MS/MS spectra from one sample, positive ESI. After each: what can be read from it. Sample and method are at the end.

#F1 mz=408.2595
55.055 21 C4H7+
57.034 25 C3H5O+
59.050 22 C3H7O+
67.055 18 C5H7+
69.070 16 C5H9+
71.049 14 C4H7O+
73.065 13 C4H9O+
79.055 13 C6H7+
83.049 10 C5H7O+
93.070 9 C7H9+
95.049 11 C6H7O+
95.086 27 C7H11+
97.065 100 C6H9O+
99.044 68 C5H7O2+
99.081 9 C6H11O+
101.060 36 C5H9O2+
111.081 31 C7H11O+
113.060 33 C6H9O2+
115.075 17 C6H11O2+
123.081 36
131.071 9 C6H11O3+
137.097 9 C9H13O+
What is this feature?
C19H38NO8+; most likely C19H34O8 as [M+NH4]+. No structure assigned. tR 245 s.

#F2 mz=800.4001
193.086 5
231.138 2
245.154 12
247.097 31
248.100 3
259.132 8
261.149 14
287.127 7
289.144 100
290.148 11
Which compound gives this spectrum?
No confident match or formula. tR 446 s.

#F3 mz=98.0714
54.034 27 C3H4N+ loss of CH4N2
56.050 4
57.045 41 C2H5N2+ loss of C2H3N
71.061 4 C3H7N2+ loss of HCN
81.045 100 C4H5N2+ loss of NH3
82.048 7
82.065 5
98.071 100 C4H8N3+ precursor
What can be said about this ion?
Ion formula C4H8N3+; adduct and structure open. tR 480 s.

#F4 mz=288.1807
55.055 4 C4H7+
57.034 15 C3H5O+
85.029 9 C4H5O2+
95.086 9 C7H11+ loss of C7H15NO5
97.065 25 C6H9O+ loss of C8H17NO4
99.044 21 C5H7O2+ loss of C9H19NO3
101.060 5 C5H9O2+ loss of C9H17NO3
109.101 4 C8H13+ loss of C6H13NO5
111.080 10 C7H11O+ loss of C7H15NO4
113.060 9 C6H9O2+ loss of C8H17NO3
115.076 12 C6H11O2+ loss of C8H15NO3
119.086 4 C9H11+ loss of C5H15NO5
121.102 4 C9H13+ loss of C5H13NO5
123.081 14
137.096 6 C9H13O+ loss of C5H13NO4
139.076 4 C8H11O2+ loss of C6H15NO3
149.133 11 C11H17+ loss of C3H9NO5
151.112 7 C10H15O+ loss of C4H11NO4
179.107 100 C11H15O2+ loss of C3H11NO3
180.110 3
193.122 4
226.180 11 C13H24NO2+ loss of CH2O3
Identity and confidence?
C14H26NO5+; most likely C14H22O5 as [M+NH4]+. No structure assigned. tR 238 s.

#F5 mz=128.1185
59.061 23 C2H7N2+ loss of C4H7N
60.045 9
70.066 57 C4H8N+ loss of C2H6N2
83.061 7 C4H7N2+ loss of C2H7N
85.076 44 C4H9N2+ loss of C2H5N
111.092 100 C6H11N2+ loss of NH3
112.095 3
128.119 12 C6H14N3+ precursor
What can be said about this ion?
Ion formula C6H14N3+; adduct and structure open. tR 488 s.
Structure candidates for C6H13N3 [M+H]+, most likely first: 0.10 2-(2-methyl-4,5-dihydroimidazol-1-yl)ethanamine, CC1=NCCN1CCN | 0.90 not listed

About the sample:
Organism or sample type: Homo sapiens
Acquired on: Q Exactive
Material: tooth crown (enamel and dentin)
Method: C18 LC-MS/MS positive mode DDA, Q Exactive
Treatment: peroxymonosulfate bleaching
Study: phase 3 300 human teeth samples
Tags: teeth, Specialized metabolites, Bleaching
